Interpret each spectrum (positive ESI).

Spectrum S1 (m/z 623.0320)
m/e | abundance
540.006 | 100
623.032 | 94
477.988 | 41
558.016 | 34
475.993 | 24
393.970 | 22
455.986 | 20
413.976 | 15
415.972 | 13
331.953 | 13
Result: Unassigned. Observed at 259 s.

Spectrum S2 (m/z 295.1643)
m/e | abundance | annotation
136.077 | 100 | C8H10NO+ (loss of C7H13NO3)
119.051 | 17 | C8H7O+ (loss of C7H16N2O3)
137.080 | 12 | 
147.048 | 2 | 
Result: [M+H]+ of C15H22N2O4: H-Tyr-Leu-OH, CC(C)CC(NC(=O)C(N)Cc1ccc(O)cc1)C(=O)O, or an isomer much like it. Observed at 125 s.
Structure candidates for C15H22N2O4 [M+H]+, most likely first: H-Tyr-Leu-OH, CC(C)CC(NC(=O)C(N)Cc1ccc(O)cc1)C(=O)O 39%; H-Tyr-Ile-OH, CCC(C)C(NC(=O)C(N)Cc1ccc(O)cc1)C(=O)O 9%; none of these 52%

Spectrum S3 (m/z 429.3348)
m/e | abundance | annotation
191.108 | 100 | C12H15O2+
175.112 | 95 | C12H15O+
173.096 | 84 | C12H13O+
187.113 | 76 | C13H15O+
107.088 | 59 | 
393.313 | 55 | 
161.098 | 52 | C11H13O+
133.103 | 51 | C10H13+
269.191 | 51 | C19H25O+ (loss of C9H20O2)
145.102 | 49 | C11H13+
Result: Ion C28H45O3+, likely [M+H]+ of C28H44O3; structure open. Likely class: Steroids and steroid derivatives. Observed at 486 s.
Structure candidates for C28H44O3 [M+H]+, most likely first: Ergosterol peroxide, CC(C)C(C)C=CC(C)C1CCC2C1(C)CCC1C23C=CC2(CC(O)CCC12C)OO3 31%; CC(C)CC=CC(C)C1CCC2C1(C)CCC1C23C=CC2(CC(C)(O)CCC12C)OO3 9%; CC(C)C(C)C=CC(C)C1CCC2(C)C1CCC1C3(C)CCC(O)CC34C=CC12OO4 4%; none of these 56%

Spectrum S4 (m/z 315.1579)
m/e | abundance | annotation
187.076 | 100 | C12H11O2+ (loss of C7H12O2)
213.091 | 22 | C14H13O2+ (loss of C5H10O2)
199.076 | 17 | C13H11O2+ (loss of C6H12O2)
188.080 | 16 | 
157.066 | 6 | C11H9O+ (loss of C8H14O3)
171.081 | 6 | C12H11O+ (loss of C7H12O3)
315.160 | 6 | C19H23O4+ (precursor)
269.155 | 4 | C18H21O2+ (loss of CH2O2)
214.094 | 4 | 
159.081 | 4 | C11H11O+ (loss of C8H12O3)
Result: The ion is C19H23O4+. Likely class: Prenol lipids. Observed at 278 s.

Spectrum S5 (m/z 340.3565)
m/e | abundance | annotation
340.358 | 100 | C22H46NO+ (precursor)
322.347 | 11 | C22H44N+ (loss of H2O)
95.089 | 2 | 
323.348 | 2 | 
280.300 | 2 | C19H38N+ (loss of C3H8O)
98.100 | 2 | 
Result: The ion is C22H46NO+. Observed at 569 s.

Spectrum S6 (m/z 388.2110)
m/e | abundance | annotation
285.186 | 100 | C19H25O2+ (loss of C3H5NO3)
131.086 | 36 | C10H11+
133.101 | 34 | C10H13+
286.190 | 20 | 
239.178 | 18 | 
183.122 | 7 | 
145.103 | 6 | 
260.128 | 6 | C15H18NO3+ (loss of C7H12O2)
157.101 | 5 | C12H13+
184.119 | 5 | 
Result: The ion is C22H30NO5+. Observed at 275 s.

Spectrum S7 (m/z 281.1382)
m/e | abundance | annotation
171.117 | 100 | C13H15+ (loss of C2H6O5)
217.125 | 80 | C14H17O2+ (loss of CH2O2 + H2O)
129.073 | 75 | 
175.077 | 74 | C11H11O2+ (loss of C4H10O3)
199.113 | 59 | C14H15O+ (loss of CH6O4)
189.129 | 49 | C13H17O+ (loss of C2H4O4)
105.071 | 47 | C8H9+ (loss of C7H12O5)
161.134 | 45 | C12H17+ (loss of C3H4O5)
143.087 | 44 | C11H11+ (loss of C4H10O5)
156.094 | 38 | C12H12+•
Result: Ion C15H21O5+, likely [M+H]+ of C15H20O5; structure open. Likely class: Prenol lipids. Observed at 251 s.
Structure candidates for C15H20O5 [M+H]+, most likely first: Koningic acid, CC(C)C1CCC2(CO2)C2C(=O)OCC(C(=O)O)=CC12 25%; CC(C)C1CCC2=C(C(=O)OC2)C1C=C(CO)C(=O)O 15%; aspergilloid C, CC(C)C1CCC(C(=O)O)C2C(=O)CC(C(=O)O)=CC12 5%; none of these 55%

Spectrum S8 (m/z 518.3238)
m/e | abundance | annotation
184.074 | 100 | C5H15NO4P+
104.108 | 17 | C5H14NO+
518.324 | 10 | C26H49NO7P+ (precursor)
185.074 | 9 | 
125.001 | 7 | C2H6O4P+
123.120 | 4 | 
258.117 | 4 | 
240.032 | 4 | 
119.086 | 3 | 
191.036 | 3 | 
Result: Lipid: LPC 18:3 (C26H48NO7P, [M+H]+). Observed at 333 s.

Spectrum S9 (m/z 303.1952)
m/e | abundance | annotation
171.082 | 100 | C12H11O+ (loss of C7H16O2)
229.122 | 64 | C15H17O2+ (loss of C4H10O)
227.143 | 20 | 
267.176 | 20 | C19H23O+ (loss of 2 H2O)
285.186 | 16 | C19H25O2+ (loss of H2O)
303.197 | 16 | C19H27O3+ (precursor)
172.086 | 16 | 
211.107 | 15 | 
133.066 | 13 | C9H9O+ (loss of C10H18O2)
159.082 | 11 | C11H11O+ (loss of C8H16O2)
Result: The ion is C19H27O3+. Observed at 254 s.

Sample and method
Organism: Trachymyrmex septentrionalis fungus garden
Acquired on: maXis
Sample metadata: extract: dichloromethane:methanol 2:1; material: fungus garden; treatment: Trichoderma sp. JKS1884; time: day 0
Data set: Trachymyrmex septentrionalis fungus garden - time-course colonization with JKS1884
